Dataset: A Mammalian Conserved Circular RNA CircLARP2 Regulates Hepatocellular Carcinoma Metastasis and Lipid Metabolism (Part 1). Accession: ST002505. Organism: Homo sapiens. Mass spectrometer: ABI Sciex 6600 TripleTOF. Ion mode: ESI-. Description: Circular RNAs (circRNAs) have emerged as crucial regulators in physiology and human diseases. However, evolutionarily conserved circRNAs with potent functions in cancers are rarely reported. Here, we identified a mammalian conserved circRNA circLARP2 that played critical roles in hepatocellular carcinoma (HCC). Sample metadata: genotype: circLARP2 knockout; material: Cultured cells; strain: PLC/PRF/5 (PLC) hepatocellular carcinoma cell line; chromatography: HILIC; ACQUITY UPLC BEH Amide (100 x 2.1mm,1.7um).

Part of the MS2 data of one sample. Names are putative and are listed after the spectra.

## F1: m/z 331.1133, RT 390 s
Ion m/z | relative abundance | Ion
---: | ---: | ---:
93.0451 | 40 | C5H5N2-
109.0412 | 21 | 
136.0548 | 44 | 
137.0350 | 55 | C6H5N2O2-
154.0611 | 999 | C6H8N3O2-
176.0455 | 22 | C8H6N3O2-
## F2: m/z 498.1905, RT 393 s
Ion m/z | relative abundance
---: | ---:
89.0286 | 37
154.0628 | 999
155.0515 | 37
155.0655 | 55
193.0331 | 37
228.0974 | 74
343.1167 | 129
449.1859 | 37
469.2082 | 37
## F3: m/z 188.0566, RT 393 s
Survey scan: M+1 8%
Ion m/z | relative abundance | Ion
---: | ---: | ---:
41.0039 | 51 | C2HO-
41.9987 | 46 | CNO- cyanate
54.0359 | 136 | C3H4N-
58.0301 | 132 | C2H4NO-
59.0147 | 401 | C2H3O2- acetate or sugar cross-ring ion
74.0229 | 34 | 
82.0284 | 21 | C4H4NO-
84.0463 | 58 | C4H6NO-
98.0232 | 21 | C4H4NO2- (C3H6O3 lost)
100.0452 | 21 | 
100.0761 | 187 | C5H10NO- (C2O4 lost)
102.0551 | 999 | C4H8NO2- (C3H2O3 lost)
126.0544 | 21 | C6H8NO2- (CH2O3 lost)
128.0341 | 385 | C5H6NO3- (C2H4O2 lost)
144.0659 | 27 | C6H10NO3- (CO2 lost)
146.0527 | 21 | 
## F4: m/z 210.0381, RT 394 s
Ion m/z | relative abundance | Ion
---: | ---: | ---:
59.0147 | 33 | 
84.0451 | 67 | C4H6NO-
85.0308 | 33 | 
98.0246 | 33 | 
98.0594 | 33 | 
100.0747 | 134 | 
102.0565 | 999 | C4H8NO2-
124.0400 | 33 | 
128.0357 | 214 | C5H6NO3- (C2H3NaO2 lost)
128.0468 | 33 | 
139.0424 | 33 | 
## F5: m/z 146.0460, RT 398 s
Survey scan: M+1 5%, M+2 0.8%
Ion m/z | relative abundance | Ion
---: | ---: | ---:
41.0075 | 27 | 
44.9981 | 27 | CHO2-
54.0390 | 40 | 
59.0169 | 27 | 
71.0173 | 40 | 
74.0278 | 67 | 
82.0335 | 40 | 
84.0477 | 27 | 
85.0295 | 40 | 
102.0566 | 999 | C4H8NO2- (CO2 lost)
128.0373 | 221 | 
## F6: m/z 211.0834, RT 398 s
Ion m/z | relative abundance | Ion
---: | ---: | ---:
67.0299 | 60 | C3H3N2-
73.0410 | 300 | C2H5N2O-
74.0230 | 120 | 
78.9576 | 120 | 
78.9626 | 60 | 
80.0388 | 120 | 
81.0464 | 585 | C4H5N2-
84.0438 | 60 | 
93.0464 | 120 | C5H5N2-
100.0733 | 120 | 
102.0566 | 950 | C4H8NO2-
110.0721 | 999 | C5H8N3-
113.0373 | 120 | 
120.9670 | 60 | 
128.0373 | 349 | 
137.0317 | 60 | 
144.0677 | 60 | 
154.0611 | 60 | C6H8N3O2- (C2H3NO lost)
## F7: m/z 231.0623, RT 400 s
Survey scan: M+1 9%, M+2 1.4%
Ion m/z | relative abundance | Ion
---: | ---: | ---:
41.9987 | 167 | CNO-
58.0301 | 20 | 
71.0137 | 397 | C3H3O2-
72.0452 | 20 | 
73.0398 | 999 | C2H5N2O-
74.0230 | 274 | C2H4NO2-
88.0397 | 739 | C3H6NO2-
97.0380 | 339 | 
98.0274 | 45 | 
101.0738 | 309 | 
115.0028 | 228 | C4H3O4-
115.0525 | 565 | 
115.0887 | 64 | C5H11N2O-
116.0358 | 78 | C4H6NO3-
132.0269 | 95 | 
## F8: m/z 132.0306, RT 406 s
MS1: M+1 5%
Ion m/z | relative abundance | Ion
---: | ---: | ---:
41.9988 | 355 | CNO- (C3H6O3 lost)
42.0343 | 177 | C2H4N- (C2H2O4 lost)
44.9991 | 89 | CHO2- (C3H5NO2 lost)
71.0126 | 760 | C3H3O2- (CH3NO2 lost)
72.0059 | 177 | 
88.0411 | 999 | C3H6NO2- (CO2 lost)
115.0044 | 177 | C4H3O4- (NH3 lost)
## F9: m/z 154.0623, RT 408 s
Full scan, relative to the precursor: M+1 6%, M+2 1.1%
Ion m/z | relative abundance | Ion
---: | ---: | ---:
40.0193 | 43 | 
66.0362 | 104 | 
67.0299 | 313 | C3H3N2- (C3H5NO2 lost)
72.0154 | 78 | 
74.0242 | 29 | C2H4NO2- glycinate
80.0363 | 407 | 
81.0439 | 224 | 
93.0451 | 999 | C5H5N2- (CH3NO2 lost)
108.0559 | 43 | C5H6N3- (CH2O2 lost)
110.0766 | 29 | 
137.0383 | 57 | 
154.0594 | 29 | 
## F10: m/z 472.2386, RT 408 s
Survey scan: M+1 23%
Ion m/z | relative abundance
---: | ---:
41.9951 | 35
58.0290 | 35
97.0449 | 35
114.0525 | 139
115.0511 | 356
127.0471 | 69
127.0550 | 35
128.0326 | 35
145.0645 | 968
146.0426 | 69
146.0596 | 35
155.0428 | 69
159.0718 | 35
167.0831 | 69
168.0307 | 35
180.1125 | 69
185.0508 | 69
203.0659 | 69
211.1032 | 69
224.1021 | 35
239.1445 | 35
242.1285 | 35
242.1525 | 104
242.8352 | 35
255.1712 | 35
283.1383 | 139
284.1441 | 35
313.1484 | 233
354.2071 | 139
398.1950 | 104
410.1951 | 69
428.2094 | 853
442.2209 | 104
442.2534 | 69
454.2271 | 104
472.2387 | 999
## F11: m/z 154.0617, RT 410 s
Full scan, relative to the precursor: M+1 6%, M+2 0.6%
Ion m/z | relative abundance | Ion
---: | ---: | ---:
40.0193 | 57 | 
41.9988 | 28 | 
66.0351 | 103 | C4H4N- (C2H4N2O2 lost)
67.0299 | 220 | C3H3N2- (C3H5NO2 lost)
72.0083 | 57 | C2H2NO2- (C4H6N2 lost)
80.0401 | 214 | 
81.0465 | 242 | C4H5N2- (C2H3NO2 lost)
93.0452 | 999 | C5H5N2- (CH3NO2 lost)
108.0545 | 28 | 
110.0707 | 43 | C5H8N3- (CO2 lost)
137.0351 | 57 | C6H5N2O2- (NH3 lost)
## F12: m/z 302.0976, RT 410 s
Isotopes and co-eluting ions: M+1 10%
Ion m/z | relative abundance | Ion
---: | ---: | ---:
41.9960 | 45 | 
58.0323 | 113 | 
59.0147 | 45 | C2H3O2-
71.0114 | 439 | 
73.0398 | 113 | C2H5N2O-
78.9577 | 68 | 
82.0311 | 305 | 
88.0384 | 622 | 
94.0549 | 23 | 
97.0381 | 68 | 
98.0261 | 45 | 
101.0725 | 314 | C4H9N2O-
109.0368 | 68 | 
115.0074 | 641 | 
115.0511 | 853 | C4H7N2O2-
125.0720 | 91 | C6H9N2O-
127.0535 | 999 | C10H7-
128.0310 | 45 | 
132.0286 | 230 | C4H6NO4-
137.0713 | 68 | C7H9N2O-
140.0169 | 45 | 
141.0663 | 656 | C6H9N2O2-
143.0811 | 91 | C6H11N2O2-
144.0796 | 113 | 
145.0578 | 91 | 
154.0943 | 68 | 
155.0814 | 45 | C7H11N2O2-
168.0764 | 221 | C7H10N3O2-
169.0597 | 192 | C7H9N2O3-
172.1153 | 68 | 
181.0624 | 45 | C8H9N2O3-
186.0864 | 681 | C7H12N3O3-
187.0710 | 147 | C7H11N2O4-
199.0712 | 91 | C8H11N2O4-
239.0599 | 45 | 
258.1067 | 45 | C10H16N3O5- (CO2 lost)
## F13: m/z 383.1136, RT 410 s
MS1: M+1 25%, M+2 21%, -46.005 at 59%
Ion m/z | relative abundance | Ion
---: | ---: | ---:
59.0137 | 79 | C2H3O2-
78.9552 | 79 | 
86.9908 | 79 | C3H3OS-
107.0316 | 79 | 
114.0525 | 79 | 
134.0431 | 999 | 
146.0427 | 79 | 
152.9904 | 79 | 
154.0577 | 238 | 
161.0433 | 79 | 
171.0018 | 158 | 
174.0341 | 79 | 
188.0351 | 79 | 
202.1121 | 79 | 
215.1423 | 79 | 
301.1441 | 79 | 
## F14: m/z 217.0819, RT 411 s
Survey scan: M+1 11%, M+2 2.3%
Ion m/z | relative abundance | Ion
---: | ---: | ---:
59.0126 | 80 | C2H3O2-
61.9907 | 179 | 
82.0298 | 43 | C4H4NO-
84.0451 | 26 | 
88.0398 | 999 | C3H6NO2-
99.0569 | 26 | 
109.0412 | 26 | 
115.0014 | 26 | 
127.0488 | 35 | 
128.0326 | 269 | 
155.0814 | 26 | 
## F15: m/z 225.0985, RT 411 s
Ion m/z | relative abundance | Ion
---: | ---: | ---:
58.0323 | 45 | 
59.0137 | 45 | C2H3O2-
67.0288 | 56 | C3H3N2-
72.0083 | 22 | 
74.0242 | 22 | 
80.0364 | 56 | CH6NO3-
81.0490 | 122 | 
87.0524 | 34 | 
88.0411 | 225 | C3H6NO2-
93.0438 | 190 | 
99.0555 | 22 | 
110.0737 | 999 | 
127.0519 | 88 | C5H7N2O2- (C4H6N2O lost)
128.0358 | 56 | C5H6NO3- (C4H7N3 lost)
136.0483 | 22 | 
137.0367 | 75 | 
154.0612 | 323 | C6H8N3O2- (C3H5NO lost)
181.1059 | 22 | 
## F16: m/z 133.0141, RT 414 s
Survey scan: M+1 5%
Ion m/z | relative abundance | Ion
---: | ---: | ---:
41.0048 | 307 | 
43.0202 | 999 | C2H3O- (C2H2O4 lost)
44.9972 | 61 | CHO2- (C3H4O3 lost)
59.0125 | 123 | C2H3O2- acetate or sugar cross-ring ion
71.0161 | 811 | 
72.9953 | 408 | 
115.0028 | 123 | 
## F17: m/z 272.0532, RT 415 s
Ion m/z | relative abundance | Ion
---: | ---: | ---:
78.9576 | 999 | O3P-
96.9674 | 50 | 
171.0054 | 329 | C3H8O6P-
## F18: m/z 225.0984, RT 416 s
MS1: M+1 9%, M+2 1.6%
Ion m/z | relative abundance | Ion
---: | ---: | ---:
58.0301 | 46 | C2H4NO-
67.0288 | 20 | 
70.0320 | 20 | 
72.0095 | 20 | 
80.0363 | 34 | 
81.0439 | 108 | 
87.0589 | 49 | 
88.0384 | 25 | 
93.0451 | 127 | C5H5N2-
108.0560 | 33 | 
110.0722 | 999 | C5H8N3-
127.0487 | 52 | 
136.0516 | 20 | 
137.0334 | 78 | 
154.0612 | 326 | C6H8N3O2- (C3H5NO lost)

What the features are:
F1 (331.1133): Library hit: histidine; C6H9N3O2; [2M+Na-2H]-; NC(Cc1cnc[nH]1)C(=O)O. A positional isomer or stereoisomer could give the same spectrum. (Organic acids and derivatives / Carboxylic acids and derivatives)
F2 (498.1905): No confident match or formula.
F3 (188.0566): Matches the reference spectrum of N-acetyl-dl-glutamic acid. Formula C7H11NO5, ion [M-H]-, structure CC(=O)NC(CCC(=O)O)C(=O)O. (Organic acids and derivatives / Carboxylic acids and derivatives)
F4 (210.0381): Ion C7H9NNaO5-, likely [M+Na-2H]- of C7H11NO5; structure open. Likely class: Carboxylic acids and derivatives. Another ion of the same compound would help confirm this.
F5 (146.0460): [M-H]-, C5H9NO4, NC(CCC(=O)O)C(=O)O, glutamic acid [level 2]. (Organic acids and derivatives > Carboxylic acids and derivatives)
F6 (211.0834): Composition C8H11N4O3-; not identified further. Likely class: Carboxylic acids and derivatives.
F7 (231.0623): Composition C8H11N2O6-; not identified further. Likely class: Carboxylic acids and derivatives.
F8 (132.0306): Composition C4H6NO4-; not identified further. Likely class: Carboxylic acids and derivatives.
F9 (154.0623): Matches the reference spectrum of histidine. Formula C6H9N3O2, ion [M-H]-, structure NC(Cc1cnc[nH]1)C(=O)O. (Organic acids and derivatives / Carboxylic acids and derivatives) Possibly an in-source product of F15.
F10 (472.2386): No annotation.
F11 (154.0617): Neutral formula C6H9N3O2 ([M-H]-); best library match histidine, SMILES NC(Cc1cnc[nH]1)C(=O)O. Class: Organic acids and derivatives / Carboxylic acids and derivatives. Possibly an in-source product of F15.
F12 (302.0976): Ion C11H16N3O7-, likely [M-H]- of C11H17N3O7; structure open. Likely class: Carboxylic acids and derivatives.
Chance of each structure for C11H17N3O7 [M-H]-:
- CC(=O)NC(CCC(N)=O)C(=O)NC(CC(=O)O)C(=O)O (in silico) (21%)
- not listed (79%)
F13 (383.1136): Composition C14H19N6O5S-; not identified further. Likely class: 5'-deoxyribonucleosides.
F14 (217.0819): Composition C8H13N2O5-; not identified further. Likely class: Carboxylic acids and derivatives.
F15 (225.0985): Composition C9H13N4O3-; not identified further. Likely class: Carboxylic acids and derivatives.
F16 (133.0141): Malic acid, C4H6O5, [M-H]-, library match (level 2). SMILES O=C(O)CC(O)C(=O)O A positional isomer or stereoisomer could give the same spectrum. Class: Hydroxy acids and derivatives.
F17 (272.0532): Ion C7H15NO8P-, likely [M-H]- of C7H16NO8P; structure open.
F18 (225.0984): Composition C9H13N4O3-; not identified further. Likely class: Carboxylic acids and derivatives.
